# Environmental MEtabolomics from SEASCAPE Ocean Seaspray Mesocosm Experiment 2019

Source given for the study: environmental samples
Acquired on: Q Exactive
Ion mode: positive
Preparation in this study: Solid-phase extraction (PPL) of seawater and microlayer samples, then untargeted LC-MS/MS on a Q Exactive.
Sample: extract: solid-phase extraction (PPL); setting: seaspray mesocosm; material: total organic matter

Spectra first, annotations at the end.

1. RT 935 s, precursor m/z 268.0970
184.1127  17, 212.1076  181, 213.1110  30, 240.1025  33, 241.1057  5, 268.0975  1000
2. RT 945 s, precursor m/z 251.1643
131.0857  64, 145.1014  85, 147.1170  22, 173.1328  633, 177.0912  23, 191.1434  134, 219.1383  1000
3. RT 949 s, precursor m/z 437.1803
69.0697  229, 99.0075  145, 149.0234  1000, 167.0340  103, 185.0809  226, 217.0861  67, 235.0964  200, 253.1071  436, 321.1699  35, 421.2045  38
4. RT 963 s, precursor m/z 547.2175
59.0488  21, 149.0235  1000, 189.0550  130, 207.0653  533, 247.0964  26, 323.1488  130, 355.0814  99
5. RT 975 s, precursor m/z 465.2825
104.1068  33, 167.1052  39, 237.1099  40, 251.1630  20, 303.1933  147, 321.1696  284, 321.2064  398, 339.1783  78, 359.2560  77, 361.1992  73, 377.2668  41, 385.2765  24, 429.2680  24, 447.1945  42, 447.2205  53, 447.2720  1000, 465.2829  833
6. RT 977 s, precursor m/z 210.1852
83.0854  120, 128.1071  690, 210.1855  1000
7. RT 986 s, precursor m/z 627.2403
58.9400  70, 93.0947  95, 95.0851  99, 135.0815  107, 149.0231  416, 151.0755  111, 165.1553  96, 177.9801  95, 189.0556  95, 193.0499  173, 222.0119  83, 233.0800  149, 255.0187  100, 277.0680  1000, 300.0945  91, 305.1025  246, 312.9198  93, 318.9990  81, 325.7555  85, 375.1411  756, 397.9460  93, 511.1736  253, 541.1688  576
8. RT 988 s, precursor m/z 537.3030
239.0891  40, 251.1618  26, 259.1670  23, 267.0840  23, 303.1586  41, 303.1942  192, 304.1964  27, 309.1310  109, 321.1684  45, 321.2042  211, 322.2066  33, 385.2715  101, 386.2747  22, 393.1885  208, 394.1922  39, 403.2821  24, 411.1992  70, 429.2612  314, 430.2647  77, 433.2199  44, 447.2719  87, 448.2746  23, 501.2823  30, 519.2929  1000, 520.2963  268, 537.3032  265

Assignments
1 (268.0970): Composition C16H14NO3+; not identified further. Likely class: Coumarins and derivatives. (p = 0.99).
Assigned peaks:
- 268.0975 precursor
- 240.1025 C15H14NO2+
- 212.1076 C14H14NO+
- 184.1127 C13H14N+
Chance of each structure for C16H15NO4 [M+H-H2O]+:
- 30% Coumarin 343, O=C(O)c1cc2cc3c4c(c2oc1=O)CCCN4CCC3
- 70% none of these
2 (251.1643): Composition C15H23O3+; not identified further.
Assigned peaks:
- 219.1383 C14H19O2+
- 191.1434 C13H19O+
- 173.1328 C13H17+
- 145.1014 C11H13+
- 131.0857 C10H11+
3 (437.1803): Composition C22H29O9+; not identified further. (p = 0.94).
Assigned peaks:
- 253.1071 C13H17O5+
- 235.0964 C13H15O4+
- 217.0861 C13H13O3+
- 185.0809 C9H13O4+
- 167.0340 C8H7O4+
- 149.0234 C8H5O3+
- 99.0075 C4H3O3+
- 69.0697 C5H9+
Chance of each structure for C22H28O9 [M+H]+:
- 13% CC(C)(CO)COC(=O)c1ccc(C(=O)OCC(C)(C)COC(=O)C=CC(=O)O)cc1 (in silico)
- 87% none of these
4 (547.2175): Best ion formula, uncertain: C28H35O11+. (p = 0.58).
Assigned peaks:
- 355.0814 C19H15O7+
- 323.1488 C17H23O6+
- 207.0653 C11H11O4+
- 189.0550 C11H9O3+
- 149.0235 C8H5O3+
5 (465.2825): C24H42NaO7+; most likely C24H42O7 as [M+Na]+. No structure assigned.
Assigned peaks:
- 465.2829 precursor
- 447.2720 C24H40NaO6+
- 377.2668 C21H38NaO4+
- 361.1992 C19H30NaO5+
- 359.2560 C21H36NaO3+
- 339.1783 C16H28NaO6+
- 321.2064 C19H29O4+
- 303.1933 C17H28NaO3+
- 237.1099 C11H18NaO4+
6 (210.1852): Composition C13H24NO+; not identified further. (p = 1.00).
Assigned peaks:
- 210.1855 precursor
- 128.1071 C7H14NO+
- 83.0854 C6H11+
Chance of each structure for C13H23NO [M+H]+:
- 22% N,N-dicyclohexylformamide, O=CN(C1CCCCC1)C1CCCCC1
- 5% N-cyclohexylcyclohexanecarboxamide, O=C(NC1CCCCC1)C1CCCCC1
- 73% none of these
7 (627.2403): C31H40NaO12+; most likely C31H40O12 as [M+Na]+. No structure assigned.
Assigned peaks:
- 375.1411 C18H24NaO7+
- 305.1025 C16H17O6+
- 277.0680 C12H14NaO6+
- 233.0800 C13H13O4+
- 193.0499 C10H9O4+
- 151.0755 C9H11O2+
- 149.0231 C8H5O3+
- 95.0851 C7H11+
8 (537.3030): C27H46NaO9+; most likely C27H46O9 as [M+Na]+. No structure assigned.
Assigned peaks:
- 537.3032 precursor
- 519.2929 C27H44NaO8+
- 447.2719 C24H40NaO6+
- 433.2199 C22H34NaO7+
- 429.2612 C24H38NaO5+
- 411.1992 C19H32NaO8+
- 393.1885 C19H30NaO7+
- 385.2715 C23H38NaO3+
- 321.2042 C17H30NaO4+
- 309.1310 C14H22NaO6+
- 239.0891 C10H16NaO5+
